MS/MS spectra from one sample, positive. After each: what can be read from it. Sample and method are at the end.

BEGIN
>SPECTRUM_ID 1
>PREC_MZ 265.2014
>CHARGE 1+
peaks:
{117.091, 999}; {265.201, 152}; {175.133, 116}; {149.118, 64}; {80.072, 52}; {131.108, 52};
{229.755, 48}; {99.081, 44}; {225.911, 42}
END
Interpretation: Ion C13H29O5+, likely [M+H]+ of C13H28O5; structure open. Class: Organooxygen compounds. RT = 236 s.
Ranked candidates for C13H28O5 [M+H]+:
- 3-[3-[3-(3-methoxypropoxy)propoxy]propoxy]propan-1-ol, COCCCOCCCOCCCOCCCO 0.10
- 2-[2-[2-(2-methoxypropoxy)propoxy]propoxy]propan-1-ol, COC(C)COC(C)COC(C)COC(C)CO 0.09
- COCC(C)OCC(C)OCC(C)OCC(C)O 0.06
- other 0.75

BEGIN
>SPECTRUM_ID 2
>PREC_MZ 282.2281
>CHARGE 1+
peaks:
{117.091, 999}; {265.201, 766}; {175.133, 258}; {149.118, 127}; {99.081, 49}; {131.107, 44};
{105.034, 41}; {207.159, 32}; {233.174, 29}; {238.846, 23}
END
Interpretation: Ion C13H32NO5+, likely [M+NH4]+ of C13H28O5; structure open. Class: Organooxygen compounds. RT = 237 s.
Ranked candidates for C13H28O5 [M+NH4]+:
- 3-[3-[3-(3-methoxypropoxy)propoxy]propoxy]propan-1-ol, COCCCOCCCOCCCOCCCO 0.18
- COCC(C)OCC(C)OCC(C)OCC(C)O 0.10
- other 0.72

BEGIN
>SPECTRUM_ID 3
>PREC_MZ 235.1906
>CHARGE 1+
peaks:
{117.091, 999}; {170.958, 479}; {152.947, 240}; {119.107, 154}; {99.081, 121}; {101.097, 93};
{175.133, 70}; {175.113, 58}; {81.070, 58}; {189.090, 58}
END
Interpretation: Ion C12H27O4+, likely [M+H]+ of C12H26O4; structure open. Class: Organooxygen compounds. RT = 272 s.
Ranked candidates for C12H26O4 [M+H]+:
- 2-[2-(2-propoxypropoxy)propoxy]propan-1-ol, CCCOC(C)COC(C)COC(C)CO 0.11
- 1-[1-(1-propoxypropan-2-yloxy)propan-2-yloxy]propan-2-ol, CCCOCC(C)OCC(C)OCC(C)O 0.04
- 1-[2-(1-propan-2-yloxypropan-2-yloxy)propoxy]propan-2-ol, CC(O)COCC(C)OC(C)COC(C)C 0.03
- CCCOC(C)COCC(C)OCC(C)O (in silico) 0.03
- other 0.79

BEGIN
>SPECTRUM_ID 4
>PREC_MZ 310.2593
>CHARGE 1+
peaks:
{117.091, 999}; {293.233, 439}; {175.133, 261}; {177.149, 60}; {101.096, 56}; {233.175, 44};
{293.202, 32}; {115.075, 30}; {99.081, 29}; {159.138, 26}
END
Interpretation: Ion C15H36NO5+, likely [M+NH4]+ of C15H32O5; structure open. Class: Organooxygen compounds. RT = 303 s.
Ranked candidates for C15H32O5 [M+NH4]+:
- CCCOCC(C)OCC(C)OCC(C)OCC(C)O 0.08
- CC(C)OC(C)COC(C)COC(C)COC(C)CO 0.05
- 2-[2-[2-(2-propoxypropoxy)propoxy]propoxy]propan-1-ol, CCCOC(C)COC(C)COC(C)COC(C)CO (in silico) 0.04
- CCCOCCCOCCCOCCCOCCCO (in silico) 0.03
- CC(O)COC(C)COC(C)COC(C)COC(C)C 0.03
- other 0.77

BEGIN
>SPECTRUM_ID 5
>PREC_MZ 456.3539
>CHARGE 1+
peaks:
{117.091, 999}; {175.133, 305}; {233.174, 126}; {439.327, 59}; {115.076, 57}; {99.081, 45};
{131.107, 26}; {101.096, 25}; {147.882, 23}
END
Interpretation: Ion C22H50NO8+, likely [M+NH4]+ of C22H46O8; structure open. Class: Organooxygen compounds. RT = 313 s.
Ranked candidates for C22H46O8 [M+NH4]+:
- COC(C)COC(C)COC(C)COC(C)COC(C)COC(C)COC(C)CO 0.09
- COCC(C)OCC(C)OCC(C)OCC(C)OCC(C)OCC(C)OCC(C)O 0.07
- other 0.84

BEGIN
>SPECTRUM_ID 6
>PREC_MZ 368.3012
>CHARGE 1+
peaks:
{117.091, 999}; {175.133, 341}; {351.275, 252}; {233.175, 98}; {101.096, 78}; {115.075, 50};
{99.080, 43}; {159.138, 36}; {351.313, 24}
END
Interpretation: Ion C18H42NO6+, likely [M+NH4]+ of C18H38O6; structure open. Class: Organooxygen compounds. RT = 323 s.
Ranked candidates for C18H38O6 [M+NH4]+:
- CCCOCC(C)OCC(C)OCC(C)OCC(C)OCC(C)O 0.16
- CC(O)COC(C)COC(C)COC(C)COC(C)COC(C)C (in silico) 0.13
- CCCOC(C)COC(C)COC(C)COC(C)COC(C)CO 0.11
- CCCOCCCOCCCOCCCOCCCOCCCO 0.10
- other 0.50

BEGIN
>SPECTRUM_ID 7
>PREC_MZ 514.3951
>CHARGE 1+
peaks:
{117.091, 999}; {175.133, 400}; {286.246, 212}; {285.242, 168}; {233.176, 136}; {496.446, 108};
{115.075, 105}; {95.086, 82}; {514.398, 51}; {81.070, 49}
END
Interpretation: Ion C25H56NO9+, likely [M+NH4]+ of C25H52O9; structure open. Class: Organooxygen compounds. RT = 328 s.
Ranked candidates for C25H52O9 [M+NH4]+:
- COC(C)COC(C)COC(C)COC(C)COC(C)COC(C)COC(C)COC(C)CO 0.16
- COCC(C)OCC(C)OCC(C)OCC(C)OCC(C)OCC(C)OCC(C)OCC(C)O 0.14
- other 0.70

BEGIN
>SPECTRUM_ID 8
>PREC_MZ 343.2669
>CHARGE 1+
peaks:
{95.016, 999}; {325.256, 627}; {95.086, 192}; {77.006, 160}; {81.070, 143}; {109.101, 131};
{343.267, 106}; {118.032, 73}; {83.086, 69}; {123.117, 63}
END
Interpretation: Tentative composition C20H39O2S+. RT = 337 s

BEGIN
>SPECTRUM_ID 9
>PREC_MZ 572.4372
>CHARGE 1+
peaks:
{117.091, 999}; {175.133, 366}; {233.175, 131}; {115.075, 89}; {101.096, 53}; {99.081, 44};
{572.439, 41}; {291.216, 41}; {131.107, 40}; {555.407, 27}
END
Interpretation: Ion C28H62NO10+, likely [M+NH4]+ of C28H58O10; structure open. RT = 338 s.
Ranked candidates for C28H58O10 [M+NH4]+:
- COCC(C)OCC(C)OCC(C)OCC(C)OCC(C)OCC(C)OCC(C)OCC(C)OCC(C)O 0.41
- COC(C)COC(C)COC(C)COC(C)COC(C)COC(C)COC(C)COC(C)COC(C)CO 0.28
- other 0.31

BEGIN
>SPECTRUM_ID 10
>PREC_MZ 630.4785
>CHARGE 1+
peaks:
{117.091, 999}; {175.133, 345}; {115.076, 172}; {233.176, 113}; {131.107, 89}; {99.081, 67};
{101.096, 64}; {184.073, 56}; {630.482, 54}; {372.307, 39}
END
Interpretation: Ion C31H68NO11+, likely [M+NH4]+ of C31H64O11; structure open. Class: Organooxygen compounds. RT = 347 s.
Ranked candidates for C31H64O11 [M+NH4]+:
- COC(C)COC(C)COC(C)COC(C)COC(C)COC(C)COC(C)COC(C)COC(C)COC(C)CO 0.34
- COCC(C)OCC(C)OCC(C)OCC(C)OCC(C)OCC(C)OCC(C)OCC(C)OCC(C)OCC(C)O (in silico) 0.07
- other 0.59

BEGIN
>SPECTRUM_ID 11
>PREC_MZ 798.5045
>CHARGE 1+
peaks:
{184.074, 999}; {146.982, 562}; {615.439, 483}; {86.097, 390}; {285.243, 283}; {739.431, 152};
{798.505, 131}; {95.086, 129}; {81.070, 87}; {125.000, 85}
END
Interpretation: Ion formula C44H74NNaO8P+; adduct and structure open. Class: Glycerophospholipids. RT = 348 s

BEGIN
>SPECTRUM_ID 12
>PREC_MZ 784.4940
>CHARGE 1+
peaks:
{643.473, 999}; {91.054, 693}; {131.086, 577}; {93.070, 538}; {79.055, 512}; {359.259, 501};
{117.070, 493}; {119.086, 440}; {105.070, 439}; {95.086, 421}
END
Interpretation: Ion formula C45H71NO8P+; adduct and structure open. Class: Glycerophospholipids. RT = 358 s

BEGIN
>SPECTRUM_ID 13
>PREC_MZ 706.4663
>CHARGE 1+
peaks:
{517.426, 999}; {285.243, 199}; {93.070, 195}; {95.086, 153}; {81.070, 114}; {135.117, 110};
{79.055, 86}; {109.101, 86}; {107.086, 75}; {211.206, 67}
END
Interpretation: phosphatidylglycerol (or its isomer BMP); PG 30:3; C36H65O10P; [M+NH4]+. RT = 362 s

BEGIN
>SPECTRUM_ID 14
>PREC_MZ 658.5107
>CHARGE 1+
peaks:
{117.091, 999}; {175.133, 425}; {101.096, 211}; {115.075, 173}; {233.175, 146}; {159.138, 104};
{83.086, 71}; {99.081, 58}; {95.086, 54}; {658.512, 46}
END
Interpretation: Ion C33H72NO11+, likely [M+NH4]+ of C33H68O11; structure open. Class: Organooxygen compounds. RT = 368 s.
Ranked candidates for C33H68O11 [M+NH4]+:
- CCCOC(C)COC(C)COC(C)COC(C)COC(C)COC(C)COC(C)COC(C)COC(C)COC(C)CO 0.16
- CC(O)COC(C)COC(C)COC(C)COC(C)COC(C)COC(C)COC(C)COC(C)COC(C)COC(C)C (in silico) 0.12
- other 0.72

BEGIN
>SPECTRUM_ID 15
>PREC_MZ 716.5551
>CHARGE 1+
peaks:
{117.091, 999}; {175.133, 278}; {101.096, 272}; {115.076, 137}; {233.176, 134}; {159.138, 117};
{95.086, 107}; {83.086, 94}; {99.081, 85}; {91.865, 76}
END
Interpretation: Ion C36H78NO12+, likely [M+NH4]+ of C36H74O12; structure open. Class: Organooxygen compounds. RT = 376 s.
Ranked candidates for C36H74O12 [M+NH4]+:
- CC(O)COC(C)COC(C)COC(C)COC(C)COC(C)COC(C)COC(C)COC(C)COC(C)COC(C)COC(C)C (in silico) 0.10
- other 0.90

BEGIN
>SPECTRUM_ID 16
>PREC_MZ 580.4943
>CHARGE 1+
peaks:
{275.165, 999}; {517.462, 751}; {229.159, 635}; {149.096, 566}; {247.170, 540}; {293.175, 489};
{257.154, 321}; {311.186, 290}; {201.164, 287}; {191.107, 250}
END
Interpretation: Ion C35H66NO5+, likely [M+NH4]+ of C35H62O5; structure open. RT = 399 s

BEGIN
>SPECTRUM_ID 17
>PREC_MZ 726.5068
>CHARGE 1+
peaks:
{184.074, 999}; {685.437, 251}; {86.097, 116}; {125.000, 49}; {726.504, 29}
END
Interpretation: Fragments are those of a phosphatidylcholine. Mass fits PC 32:4, C40H72NO8P, as [M+H]+. RT = 425 s

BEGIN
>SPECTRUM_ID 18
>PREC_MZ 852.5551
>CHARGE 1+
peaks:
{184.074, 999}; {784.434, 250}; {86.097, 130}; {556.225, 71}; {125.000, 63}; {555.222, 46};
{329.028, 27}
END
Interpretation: PC 42:11, C50H78NO8P, [M+H]+; phosphatidylcholine by its class-specific fragments. RT = 484 s

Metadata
Acquired on: Q Exactive
This injection: run type: blank; method: C18 reverse phase, Q Exactive, positive ESI
Data set: Lab ETNP 2017 and 2018
